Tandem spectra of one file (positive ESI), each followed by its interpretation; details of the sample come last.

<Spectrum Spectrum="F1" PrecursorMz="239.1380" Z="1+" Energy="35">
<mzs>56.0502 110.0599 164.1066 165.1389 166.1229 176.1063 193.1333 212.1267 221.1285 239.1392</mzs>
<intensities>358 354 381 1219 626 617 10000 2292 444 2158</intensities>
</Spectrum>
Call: Composition C12H19N2O3+; not identified further. Likely class: Carboxylic acids and derivatives. Retention time: 664 s.
Chance of each structure for C12H18N2O3 [M+H]+: O=C(O)C1C2CNCC(C2)C2CCCC(=O)N21: 4%; 2-amino-6-(2-formyl-5-methylpyrrol-1-yl)hexanoic acid, Cc1ccc(C=O)n1CCCCC(N)C(=O)O (in silico): 4%; O=C(O)C1CC2(CN1)CC1(CCCC1)NC2=O: 3%; something else: 89%

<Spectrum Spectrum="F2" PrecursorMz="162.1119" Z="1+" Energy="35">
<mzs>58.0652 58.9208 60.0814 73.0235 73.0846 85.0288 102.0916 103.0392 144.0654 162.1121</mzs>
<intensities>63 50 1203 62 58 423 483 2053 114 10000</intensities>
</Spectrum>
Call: Composition C7H16NO3+; not identified further. Retention time: 718 s.

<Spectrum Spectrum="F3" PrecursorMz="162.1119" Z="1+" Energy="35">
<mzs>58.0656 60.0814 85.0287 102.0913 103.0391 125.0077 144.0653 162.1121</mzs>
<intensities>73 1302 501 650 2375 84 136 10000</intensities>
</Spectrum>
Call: Composition C7H16NO3+; not identified further. Retention time: 694 s.

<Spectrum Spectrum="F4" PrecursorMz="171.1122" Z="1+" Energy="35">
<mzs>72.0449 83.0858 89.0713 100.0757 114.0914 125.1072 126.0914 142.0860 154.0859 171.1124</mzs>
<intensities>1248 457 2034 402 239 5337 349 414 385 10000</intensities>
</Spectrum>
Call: Composition C8H15N2O2+; not identified further. Retention time: 698 s.

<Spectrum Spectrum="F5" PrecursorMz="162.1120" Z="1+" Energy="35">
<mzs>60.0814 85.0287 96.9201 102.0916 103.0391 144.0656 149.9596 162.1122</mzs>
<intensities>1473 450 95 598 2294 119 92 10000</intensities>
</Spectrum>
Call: Composition C7H16NO3+; not identified further. Retention time: 670 s.

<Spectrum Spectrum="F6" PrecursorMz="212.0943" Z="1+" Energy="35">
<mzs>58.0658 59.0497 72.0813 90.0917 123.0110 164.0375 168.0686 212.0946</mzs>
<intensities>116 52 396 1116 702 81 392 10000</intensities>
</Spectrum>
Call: Composition C7H18NO4S+; not identified further. Likely class: Organic sulfonic acids and derivatives. Retention time: 681 s.

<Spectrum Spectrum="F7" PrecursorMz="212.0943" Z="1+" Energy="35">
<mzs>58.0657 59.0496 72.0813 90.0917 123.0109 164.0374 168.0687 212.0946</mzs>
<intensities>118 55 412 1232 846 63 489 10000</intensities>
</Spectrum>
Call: Composition C7H18NO4S+; not identified further. Likely class: Organic sulfonic acids and derivatives. Retention time: 705 s.

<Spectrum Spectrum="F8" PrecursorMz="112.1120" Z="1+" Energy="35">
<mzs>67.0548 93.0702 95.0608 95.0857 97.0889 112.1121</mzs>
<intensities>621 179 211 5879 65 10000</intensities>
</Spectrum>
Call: Composition C7H14N+; not identified further. Retention time: 711 s.

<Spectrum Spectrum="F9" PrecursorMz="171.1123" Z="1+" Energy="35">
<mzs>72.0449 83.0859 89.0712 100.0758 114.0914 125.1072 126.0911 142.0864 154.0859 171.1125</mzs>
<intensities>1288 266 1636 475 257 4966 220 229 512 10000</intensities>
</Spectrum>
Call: Composition C8H15N2O2+; not identified further. Retention time: 674 s.

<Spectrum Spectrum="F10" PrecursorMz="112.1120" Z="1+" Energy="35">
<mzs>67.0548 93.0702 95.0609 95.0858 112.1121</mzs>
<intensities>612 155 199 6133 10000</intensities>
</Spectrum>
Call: Composition C7H14N+; not identified further. Retention time: 688 s.

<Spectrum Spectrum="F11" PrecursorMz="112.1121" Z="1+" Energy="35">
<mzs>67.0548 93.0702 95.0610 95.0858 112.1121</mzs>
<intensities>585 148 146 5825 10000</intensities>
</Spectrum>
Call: Composition C7H14N+; not identified further. Retention time: 663 s.

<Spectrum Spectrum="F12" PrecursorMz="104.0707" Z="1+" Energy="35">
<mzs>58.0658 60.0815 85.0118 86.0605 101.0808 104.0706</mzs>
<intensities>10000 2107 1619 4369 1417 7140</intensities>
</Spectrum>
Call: Composition C4H10NO2+; not identified further. Retention time: 674 s.
Chance of each structure for C4H9NO2 [M+H]+: 3-amino-1-hydroxybutan-2-one, CC(N)C(=O)CO: 7%; 1-hydroxy-1-(methylamino)propan-2-one, CNC(O)C(C)=O: 5%; something else: 88%

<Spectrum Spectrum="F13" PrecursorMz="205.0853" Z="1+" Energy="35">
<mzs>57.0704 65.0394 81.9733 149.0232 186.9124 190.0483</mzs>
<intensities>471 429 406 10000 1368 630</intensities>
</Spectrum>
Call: Composition C12H13O3+; not identified further. Likely class: Benzene and substituted derivatives. Retention time: 718 s.
Chance of each structure for C12H14O4 [M+H-H2O]+: Monobutyl phthalate, CCCCOC(=O)c1ccccc1C(=O)O: 30%; something else: 70%

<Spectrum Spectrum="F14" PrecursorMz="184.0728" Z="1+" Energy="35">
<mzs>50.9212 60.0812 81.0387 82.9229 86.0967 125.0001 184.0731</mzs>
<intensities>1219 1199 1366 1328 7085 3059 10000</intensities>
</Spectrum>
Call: Composition C5H15NO4P+; not identified further. Likely class: Organic phosphoric acids and derivatives. Retention time: 667 s.

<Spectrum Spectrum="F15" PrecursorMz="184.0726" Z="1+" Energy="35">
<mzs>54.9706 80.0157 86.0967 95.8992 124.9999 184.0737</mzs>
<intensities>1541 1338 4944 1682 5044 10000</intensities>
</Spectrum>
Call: Composition C5H15NO4P+; not identified further. Likely class: Organic phosphoric acids and derivatives. Retention time: 691 s.

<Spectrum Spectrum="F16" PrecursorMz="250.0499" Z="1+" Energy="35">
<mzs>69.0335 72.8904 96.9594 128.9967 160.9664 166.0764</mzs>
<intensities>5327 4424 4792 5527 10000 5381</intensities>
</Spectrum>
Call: Composition C7H17KNO4S+; not identified further. Another ion of the same compound would help confirm this. Retention time: 698 s.

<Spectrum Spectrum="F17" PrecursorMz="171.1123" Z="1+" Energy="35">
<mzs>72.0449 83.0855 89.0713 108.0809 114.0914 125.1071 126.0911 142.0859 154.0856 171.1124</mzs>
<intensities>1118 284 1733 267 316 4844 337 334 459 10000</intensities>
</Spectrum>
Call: Composition C8H15N2O2+; not identified further. Retention time: 725 s.

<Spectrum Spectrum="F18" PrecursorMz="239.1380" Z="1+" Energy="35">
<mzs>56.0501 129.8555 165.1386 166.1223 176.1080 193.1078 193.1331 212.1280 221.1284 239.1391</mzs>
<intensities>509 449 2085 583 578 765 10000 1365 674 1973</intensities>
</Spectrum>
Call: Composition C12H19N2O3+; not identified further. Likely class: Carboxylic acids and derivatives. Retention time: 688 s.
Chance of each structure for C12H18N2O3 [M+H]+: O=C(O)C1C2CNCC(C2)C2CCCC(=O)N21: 4%; 2-amino-6-(2-formyl-5-methylpyrrol-1-yl)hexanoic acid, Cc1ccc(C=O)n1CCCCC(N)C(=O)O (in silico): 4%; O=C(O)C1CC2(CN1)CC1(CCCC1)NC2=O: 3%; something else: 89%

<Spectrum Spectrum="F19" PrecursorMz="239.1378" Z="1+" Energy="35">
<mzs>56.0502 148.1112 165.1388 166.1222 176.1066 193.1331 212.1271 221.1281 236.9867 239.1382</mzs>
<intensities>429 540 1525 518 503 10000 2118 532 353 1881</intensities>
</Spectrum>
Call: Composition C12H19N2O3+; not identified further. Likely class: Carboxylic acids and derivatives. Retention time: 712 s.
Chance of each structure for C12H18N2O3 [M+H]+: O=C(O)C1C2CNCC(C2)C2CCCC(=O)N21: 4%; 2-amino-6-(2-formyl-5-methylpyrrol-1-yl)hexanoic acid, Cc1ccc(C=O)n1CCCCC(N)C(=O)O (in silico): 4%; O=C(O)C1CC2(CN1)CC1(CCCC1)NC2=O: 3%; something else: 89%

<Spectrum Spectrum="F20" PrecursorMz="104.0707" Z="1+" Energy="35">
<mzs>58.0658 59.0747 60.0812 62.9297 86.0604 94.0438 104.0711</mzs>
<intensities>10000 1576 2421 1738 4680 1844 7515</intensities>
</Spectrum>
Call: Ion C4H10NO2+, likely [M+H]+ of C4H9NO2; structure open. Likely class: Carboxylic acids and derivatives. Retention time: 728 s.
Chance of each structure for C4H9NO2 [M+H]+: 3-aminoisobutanoic acid, CC(CN)C(=O)O: 23%; something else: 77%

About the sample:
Organism: Mus musculus
Mass spectrometer: Thermo Q Exactive Orbitrap
Genotype: Akita (diabetic dam)
Method: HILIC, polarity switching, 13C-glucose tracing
Material: placenta
Sample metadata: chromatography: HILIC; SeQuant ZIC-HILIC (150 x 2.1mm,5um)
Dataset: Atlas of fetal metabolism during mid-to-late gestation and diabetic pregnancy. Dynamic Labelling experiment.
